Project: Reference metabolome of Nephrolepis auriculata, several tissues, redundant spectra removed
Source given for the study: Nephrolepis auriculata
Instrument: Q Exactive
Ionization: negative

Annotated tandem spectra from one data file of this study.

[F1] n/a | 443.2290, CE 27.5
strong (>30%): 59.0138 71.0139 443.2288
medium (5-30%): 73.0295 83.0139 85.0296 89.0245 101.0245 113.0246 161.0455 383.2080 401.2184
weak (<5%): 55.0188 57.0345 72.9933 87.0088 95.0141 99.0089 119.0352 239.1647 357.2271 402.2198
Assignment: Ion formula C22H35O9-; adduct and structure open.
Peak formulas, by exact mass: m/z 55.0188 C3H3O- | m/z 59.0138 C2H3O2- | m/z 71.0139 C3H3O2- | m/z 73.0295 C3H5O2- | m/z 83.0139 C4H3O2- | m/z 85.0296 C4H5O2- | m/z 89.0245 C3H5O3- | m/z 99.0089 C4H3O3- | m/z 101.0245 C4H5O3- | m/z 113.0246 C5H5O3- | m/z 119.0352 C4H7O4- | m/z 161.0455 C6H9O5- | m/z 383.2080 C20H31O7- loss of C2H4O2 | m/z 401.2184 C20H33O8- loss of C2H2O | m/z 443.2288 precursor

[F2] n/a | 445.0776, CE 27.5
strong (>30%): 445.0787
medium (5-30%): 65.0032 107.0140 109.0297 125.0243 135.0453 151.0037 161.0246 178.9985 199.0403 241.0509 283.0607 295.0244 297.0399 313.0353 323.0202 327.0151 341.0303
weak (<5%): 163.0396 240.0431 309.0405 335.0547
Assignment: Likely formula C21H18O11 ([M-H]-, ion C21H17O11-).
Peak formulas, by exact mass: m/z 65.0032 C4HO- | m/z 109.0297 C6H5O2- | m/z 125.0243 C6H5O3- | m/z 135.0453 C8H7O2- | m/z 161.0246 C9H5O3- | m/z 163.0396 C9H7O3- | m/z 199.0403 C12H7O3- | m/z 240.0431 C14H8O4-• | m/z 241.0509 C14H9O4- | m/z 309.0405 C17H9O6- loss of C4H8O5 | m/z 445.0787 precursor

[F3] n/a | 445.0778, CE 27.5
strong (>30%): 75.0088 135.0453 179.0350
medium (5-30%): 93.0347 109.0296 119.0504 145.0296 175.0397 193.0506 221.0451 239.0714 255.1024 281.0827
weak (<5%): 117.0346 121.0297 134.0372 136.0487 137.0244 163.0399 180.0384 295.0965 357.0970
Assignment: Likely formula C21H18O11 ([M-H]-, ion C21H17O11-).
Peak formulas, by exact mass: m/z 75.0088 C2H3O3- | m/z 93.0347 C6H5O- | m/z 109.0296 C6H5O2- | m/z 119.0504 C8H7O- | m/z 135.0453 C8H7O2- | m/z 145.0296 C9H5O2- | m/z 163.0399 C9H7O3- | m/z 175.0397 C10H7O3- | m/z 179.0350 C9H7O4- | m/z 193.0506 C10H9O4- | m/z 239.0714 C15H11O3- | m/z 281.0827 C17H13O4- loss of C4H4O7
